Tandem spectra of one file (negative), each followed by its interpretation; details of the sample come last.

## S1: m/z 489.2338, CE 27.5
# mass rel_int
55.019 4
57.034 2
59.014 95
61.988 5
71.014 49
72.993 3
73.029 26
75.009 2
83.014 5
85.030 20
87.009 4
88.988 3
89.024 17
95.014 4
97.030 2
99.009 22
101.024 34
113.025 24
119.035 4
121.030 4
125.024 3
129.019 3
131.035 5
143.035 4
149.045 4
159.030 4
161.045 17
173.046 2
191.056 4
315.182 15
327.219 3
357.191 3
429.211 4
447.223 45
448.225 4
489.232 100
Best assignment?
Ion formula C23H37O11-; adduct and structure open. Confidence 0.99.
Peak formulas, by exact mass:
59.014 C2H3O2-
71.014 C3H3O2-
73.029 C3H5O2-
83.014 C4H3O2-
85.030 C4H5O2-
89.024 C3H5O3-
95.014 C5H3O2-
99.009 C4H3O3-
101.024 C4H5O3-
113.025 C5H5O3-
121.030 C7H5O2-
131.035 C5H7O4-
143.035 C6H7O4-
149.045 C5H9O5-
161.045 C6H9O5-
315.182 C16H27O6- (loss of C7H10O5)
447.223 C21H35O10- (loss of C2H2O)
489.232 C23H37O11- (precursor)

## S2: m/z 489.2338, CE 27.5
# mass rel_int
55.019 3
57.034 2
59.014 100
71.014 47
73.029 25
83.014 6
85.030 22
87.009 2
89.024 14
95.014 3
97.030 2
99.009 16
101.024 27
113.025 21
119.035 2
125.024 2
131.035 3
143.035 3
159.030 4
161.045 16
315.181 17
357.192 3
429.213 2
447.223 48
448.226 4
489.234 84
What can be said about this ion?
Ion C23H37O11-, likely [M-H]- of C23H38O11; structure open. Confidence 0.98.
Peak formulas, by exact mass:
59.014 C2H3O2-
71.014 C3H3O2-
73.029 C3H5O2-
83.014 C4H3O2-
85.030 C4H5O2-
89.024 C3H5O3-
99.009 C4H3O3-
101.024 C4H5O3-
113.025 C5H5O3-
159.030 C6H7O5-
161.045 C6H9O5-
315.181 C16H27O6- (loss of C7H10O5)
447.223 C21H35O10- (loss of C2H2O)
489.234 C23H37O11- (precursor)

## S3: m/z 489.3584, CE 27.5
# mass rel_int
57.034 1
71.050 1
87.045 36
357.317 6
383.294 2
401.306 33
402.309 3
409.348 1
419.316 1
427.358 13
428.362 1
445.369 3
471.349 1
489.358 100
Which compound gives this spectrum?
Ion formula C30H49O5-; adduct and structure open. Confidence 1.00.
Peak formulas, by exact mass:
87.045 C4H7O2-
357.317 C25H41O- (loss of C5H8O4)
401.306 C26H41O3- (loss of C4H8O2)
427.358 C29H47O2- (loss of CH2O3)
445.369 C29H49O3- (loss of CO2)
489.358 C30H49O5- (precursor)

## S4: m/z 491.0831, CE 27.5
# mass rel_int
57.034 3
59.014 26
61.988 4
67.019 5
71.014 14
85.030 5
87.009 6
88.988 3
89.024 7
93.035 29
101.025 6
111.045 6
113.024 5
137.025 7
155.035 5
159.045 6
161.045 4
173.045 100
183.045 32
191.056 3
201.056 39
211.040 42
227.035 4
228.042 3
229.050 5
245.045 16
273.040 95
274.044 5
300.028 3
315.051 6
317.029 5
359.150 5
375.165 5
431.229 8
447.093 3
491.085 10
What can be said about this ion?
Ion C22H19O13-, likely [M-H]- of C22H20O13; structure open. Confidence 0.98.
Peak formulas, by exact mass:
59.014 C2H3O2-
67.019 C4H3O-
71.014 C3H3O2-
85.030 C4H5O2-
87.009 C3H3O3-
89.024 C3H5O3-
93.035 C6H5O-
101.025 C4H5O3-
111.045 C6H7O2-
113.024 C5H5O3-
137.025 C7H5O3-
155.035 C7H7O4-
159.045 C10H7O2-
173.045 C7H9O5-
183.045 C12H7O2-
201.056 C12H9O3-
211.040 C13H7O3-
227.035 C13H7O4-
229.050 C13H9O4-
245.045 C13H9O5-
273.040 C14H9O6-
315.051 C16H11O7- (loss of C6H8O6)
491.085 C22H19O13- (precursor)

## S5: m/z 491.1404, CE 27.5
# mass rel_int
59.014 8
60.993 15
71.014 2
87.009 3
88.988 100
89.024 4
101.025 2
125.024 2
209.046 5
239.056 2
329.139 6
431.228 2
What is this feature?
Ion formula C20H27O14-; adduct and structure open. Confidence 0.98.
Peak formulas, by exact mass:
59.014 C2H3O2-
60.993 CHO3-
88.988 C2HO4-
209.046 C10H9O5-

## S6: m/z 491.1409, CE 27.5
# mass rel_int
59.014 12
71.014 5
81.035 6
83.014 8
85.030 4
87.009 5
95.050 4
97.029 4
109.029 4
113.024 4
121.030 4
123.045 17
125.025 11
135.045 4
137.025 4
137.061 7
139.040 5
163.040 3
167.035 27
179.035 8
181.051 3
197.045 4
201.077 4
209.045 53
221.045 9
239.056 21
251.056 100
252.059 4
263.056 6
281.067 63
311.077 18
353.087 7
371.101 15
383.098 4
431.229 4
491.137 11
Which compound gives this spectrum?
Ion C20H27O14-, likely [M-H]- of C20H28O14; structure open. Likely class: Organooxygen compounds. Confidence 0.99.
Structure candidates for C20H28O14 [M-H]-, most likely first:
CC(=O)c1c(O)c(C2OC(CO)C(O)C(O)C2O)c(O)c(C2OC(CO)C(O)C(O)C2O)c1O, p=49%
something else, p=51%
Peak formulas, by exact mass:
59.014 C2H3O2-
71.014 C3H3O2-
81.035 C5H5O-
83.014 C4H3O2-
87.009 C3H3O3-
95.050 C6H7O-
121.030 C7H5O2-
123.045 C7H7O2-
125.025 C6H5O3-
135.045 C8H7O2-
137.061 C8H9O2-
139.040 C7H7O3-
167.035 C8H7O4-
179.035 C9H7O4-
209.045 C10H9O5-
221.045 C11H9O5-
239.056 C11H11O6-
251.056 C12H11O6-
281.067 C13H13O7-
311.077 C14H15O8- (loss of C6H12O6)
353.087 C16H17O9- (loss of C4H10O5)
383.098 C17H19O10- (loss of C3H8O4)
491.137 C20H27O14- (precursor)

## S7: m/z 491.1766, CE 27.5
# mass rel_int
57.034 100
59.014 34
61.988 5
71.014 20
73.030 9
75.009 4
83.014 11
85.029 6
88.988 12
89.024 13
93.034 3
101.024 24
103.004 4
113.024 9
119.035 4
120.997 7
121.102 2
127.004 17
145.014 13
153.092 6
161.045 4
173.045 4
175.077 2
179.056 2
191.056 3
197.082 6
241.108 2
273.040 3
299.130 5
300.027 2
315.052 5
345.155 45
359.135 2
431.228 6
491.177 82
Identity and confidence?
Ion formula C21H31O13-; adduct and structure open. Confidence 1.00.
Peak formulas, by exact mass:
57.034 C3H5O-
59.014 C2H3O2-
71.014 C3H3O2-
73.030 C3H5O2-
83.014 C4H3O2-
85.029 C4H5O2-
88.988 C2HO4-
89.024 C3H5O3-
101.024 C4H5O3-
103.004 C3H3O4-
113.024 C5H5O3-
119.035 C4H7O4-
127.004 C5H3O4-
145.014 C5H5O5-
153.092 C9H13O2-
197.082 C10H13O4-
299.130 C18H19O4- (loss of C3H12O9)
345.155 C16H25O8- (loss of C5H6O5)
491.177 C21H31O13- (precursor)

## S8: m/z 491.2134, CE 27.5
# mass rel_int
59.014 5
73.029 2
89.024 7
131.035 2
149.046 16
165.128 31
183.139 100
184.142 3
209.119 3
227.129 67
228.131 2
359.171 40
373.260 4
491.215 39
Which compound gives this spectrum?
Ion formula C22H35O12-; adduct and structure open. Confidence 0.99.
Peak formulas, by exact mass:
59.014 C2H3O2-
89.024 C3H5O3-
149.046 C5H9O5-
165.128 C11H17O-
183.139 C11H19O2-
227.129 C12H19O4-
359.171 C17H27O8- (loss of C5H8O4)
491.215 C22H35O12- (precursor)

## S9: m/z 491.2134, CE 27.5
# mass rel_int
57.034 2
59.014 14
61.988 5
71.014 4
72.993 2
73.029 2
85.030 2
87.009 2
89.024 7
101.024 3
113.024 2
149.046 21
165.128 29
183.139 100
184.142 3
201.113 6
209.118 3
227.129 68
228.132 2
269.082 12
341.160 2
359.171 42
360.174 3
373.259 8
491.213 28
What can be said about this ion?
Ion C22H35O12-, likely [M-H]- of C22H36O12; structure open. Confidence 0.97.
Peak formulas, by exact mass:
59.014 C2H3O2-
71.014 C3H3O2-
89.024 C3H5O3-
149.046 C5H9O5-
165.128 C11H17O-
183.139 C11H19O2-
201.113 C10H17O4-
227.129 C12H19O4-
269.082 C16H13O4-
359.171 C17H27O8- (loss of C5H8O4)
491.213 C22H35O12- (precursor)

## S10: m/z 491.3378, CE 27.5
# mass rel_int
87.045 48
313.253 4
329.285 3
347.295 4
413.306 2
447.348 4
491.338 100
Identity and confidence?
Ion C29H47O6-, likely [M-H]- of C29H48O6; structure open. Confidence 0.98.
Peak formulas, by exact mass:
87.045 C4H7O2-
329.285 C23H37O- (loss of C6H10O5)
447.348 C28H47O4- (loss of CO2)
491.338 C29H47O6- (precursor)

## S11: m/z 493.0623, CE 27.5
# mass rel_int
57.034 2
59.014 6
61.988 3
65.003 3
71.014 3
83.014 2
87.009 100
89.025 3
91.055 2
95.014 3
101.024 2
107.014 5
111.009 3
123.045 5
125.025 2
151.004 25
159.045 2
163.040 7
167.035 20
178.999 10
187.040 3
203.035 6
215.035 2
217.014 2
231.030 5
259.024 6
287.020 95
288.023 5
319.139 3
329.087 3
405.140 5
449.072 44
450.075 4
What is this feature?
Tentative composition C21H17O14-. Confidence 0.83.
Peak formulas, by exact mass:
59.014 C2H3O2-
87.009 C3H3O3-
123.045 C7H7O2-
163.040 C9H7O3-
167.035 C8H7O4-
203.035 C11H7O4-
231.030 C12H7O5-
259.024 C13H7O6-
449.072 C20H17O12- (loss of CO2)

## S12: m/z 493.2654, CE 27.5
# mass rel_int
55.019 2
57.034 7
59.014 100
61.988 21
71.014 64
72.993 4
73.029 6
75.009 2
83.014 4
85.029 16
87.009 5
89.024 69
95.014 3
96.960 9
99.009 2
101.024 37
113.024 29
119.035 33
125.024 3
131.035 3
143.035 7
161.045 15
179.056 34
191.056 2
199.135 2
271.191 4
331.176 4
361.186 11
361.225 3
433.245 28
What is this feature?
Ion formula C23H41O11-; adduct and structure open. Confidence 0.97.
Peak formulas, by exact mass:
57.034 C3H5O-
59.014 C2H3O2-
71.014 C3H3O2-
73.029 C3H5O2-
83.014 C4H3O2-
85.029 C4H5O2-
87.009 C3H3O3-
89.024 C3H5O3-
101.024 C4H5O3-
113.024 C5H5O3-
119.035 C4H7O4-
143.035 C6H7O4-
161.045 C6H9O5-
179.056 C6H11O6-
433.245 C21H37O9- (loss of C2H4O2)

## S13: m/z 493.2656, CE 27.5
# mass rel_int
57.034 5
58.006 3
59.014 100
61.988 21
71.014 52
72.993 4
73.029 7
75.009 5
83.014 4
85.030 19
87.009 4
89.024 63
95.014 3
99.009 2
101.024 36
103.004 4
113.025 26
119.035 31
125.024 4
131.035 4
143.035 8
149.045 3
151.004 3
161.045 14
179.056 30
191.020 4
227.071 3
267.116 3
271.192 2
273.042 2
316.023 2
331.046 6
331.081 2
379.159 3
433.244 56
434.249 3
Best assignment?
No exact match. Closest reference: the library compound, CC(C)CCC1(O)C(=O)C(C)(C)C(OC2OC(CO)C(O)C(O)C2O)C(C)(C)C1O ([M+HCOO]- 479.2498), shifted by +14.0157 (+CH2). Likely C22H40O9, observed as [M+HCOO]-. Likely change: one more CH2 (methylated form or homolog). The link is tentative. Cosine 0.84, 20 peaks.
Peak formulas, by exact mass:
59.014 C2H3O2-
71.014 C3H3O2-
73.029 C3H5O2-
83.014 C4H3O2-
85.030 C4H5O2-
87.009 C3H3O3-
89.024 C3H5O3-
95.014 C5H3O2-
101.024 C4H5O3-
113.025 C5H5O3-
119.035 C4H7O4-
125.024 C6H5O3-
131.035 C5H7O4-
143.035 C6H7O4-
149.045 C5H9O5-
161.045 C6H9O5-
179.056 C6H11O6-
271.192 C15H27O4-
433.244 C21H37O9- (loss of C2H4O2)

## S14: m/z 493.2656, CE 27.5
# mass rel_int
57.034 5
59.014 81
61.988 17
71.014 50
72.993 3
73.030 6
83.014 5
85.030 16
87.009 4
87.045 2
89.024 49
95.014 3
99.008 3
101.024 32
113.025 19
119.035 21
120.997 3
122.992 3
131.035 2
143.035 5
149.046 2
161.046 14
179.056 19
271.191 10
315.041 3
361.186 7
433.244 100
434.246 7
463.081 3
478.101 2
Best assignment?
Level 3: related to the [M+HCOO]- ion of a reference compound, CC(C)CCC1(O)C(=O)C(C)(C)C(OC2OC(CO)C(O)C(O)C2O)C(C)(C)C1O, with +CH2 (+14.0157 Da). Ion C23H41O11-, neutral C22H40O9. Likely change: one more CH2 (methylated form or homolog). The formula is firmer than the structure. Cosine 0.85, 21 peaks.
Peak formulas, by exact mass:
59.014 C2H3O2-
71.014 C3H3O2-
73.030 C3H5O2-
83.014 C4H3O2-
85.030 C4H5O2-
87.009 C3H3O3-
87.045 C4H7O2-
89.024 C3H5O3-
95.014 C5H3O2-
101.024 C4H5O3-
113.025 C5H5O3-
119.035 C4H7O4-
131.035 C5H7O4-
143.035 C6H7O4-
149.046 C5H9O5-
161.046 C6H9O5-
179.056 C6H11O6-
271.191 C15H27O4-
433.244 C21H37O9- (loss of C2H4O2)

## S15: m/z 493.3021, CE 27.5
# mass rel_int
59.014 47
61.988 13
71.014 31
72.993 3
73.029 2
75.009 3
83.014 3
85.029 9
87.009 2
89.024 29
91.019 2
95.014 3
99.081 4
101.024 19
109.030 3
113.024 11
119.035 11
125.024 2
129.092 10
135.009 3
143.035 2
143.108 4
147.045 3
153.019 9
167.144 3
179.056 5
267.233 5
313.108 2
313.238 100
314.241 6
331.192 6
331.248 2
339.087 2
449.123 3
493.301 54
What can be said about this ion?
Ion formula C24H45O10-; adduct and structure open. Confidence 1.00.
Peak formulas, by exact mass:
59.014 C2H3O2-
71.014 C3H3O2-
85.029 C4H5O2-
89.024 C3H5O3-
99.081 C6H11O-
101.024 C4H5O3-
113.024 C5H5O3-
119.035 C4H7O4-
129.092 C7H13O2-
153.019 C7H5O4-
179.056 C6H11O6-
267.233 C17H31O2-
313.238 C18H33O4- (loss of C6H12O6)
493.301 C24H45O10- (precursor)

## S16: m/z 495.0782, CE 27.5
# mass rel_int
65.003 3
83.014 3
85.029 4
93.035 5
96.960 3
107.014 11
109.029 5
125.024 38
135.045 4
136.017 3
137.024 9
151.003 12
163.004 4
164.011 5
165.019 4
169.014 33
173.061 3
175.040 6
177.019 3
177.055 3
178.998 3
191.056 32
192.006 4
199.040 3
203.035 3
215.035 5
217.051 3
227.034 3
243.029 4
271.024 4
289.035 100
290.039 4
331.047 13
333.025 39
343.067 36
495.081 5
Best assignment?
Ion C21H19O14-, likely [M-H]- of C21H20O14; structure open. Confidence 0.99.
Peak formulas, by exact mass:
93.035 C6H5O-
109.029 C6H5O2-
125.024 C6H5O3-
137.024 C7H5O3-
165.019 C8H5O4-
169.014 C7H5O5-
175.040 C10H7O3-
191.056 C7H11O6-
215.035 C12H7O4-
289.035 C14H9O7-
331.047 C16H11O8- (loss of C5H8O6)
333.025 C15H9O9- (loss of C6H10O5)
343.067 C14H15O10- (loss of C7H4O4)
495.081 C21H19O14- (precursor)

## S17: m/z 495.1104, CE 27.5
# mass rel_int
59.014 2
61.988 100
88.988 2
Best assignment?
Precursor ion composition C17H23N2O15-; no structure assigned.

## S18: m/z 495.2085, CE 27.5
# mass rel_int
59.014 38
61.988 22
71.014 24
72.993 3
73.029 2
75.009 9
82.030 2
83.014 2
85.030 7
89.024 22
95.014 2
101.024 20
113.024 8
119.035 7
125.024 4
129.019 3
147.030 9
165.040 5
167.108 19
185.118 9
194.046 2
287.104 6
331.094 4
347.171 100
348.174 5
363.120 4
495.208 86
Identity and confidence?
Ion formula C21H35O13-; adduct and structure open. Confidence 0.99.
Peak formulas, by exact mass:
59.014 C2H3O2-
71.014 C3H3O2-
75.009 C2H3O3-
85.030 C4H5O2-
89.024 C3H5O3-
101.024 C4H5O3-
113.024 C5H5O3-
119.035 C4H7O4-
125.024 C6H5O3-
147.030 C5H7O5-
165.040 C5H9O6-
167.108 C10H15O2-
185.118 C10H17O3-
347.171 C16H27O8- (loss of C5H8O5)
495.208 C21H35O13- (precursor)

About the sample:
Source given for the study: Biancaea decapetala
Acquired on: Q Exactive
Data set: Reference metabolome of Biancaea decapetala, several tissues, redundant spectra removed
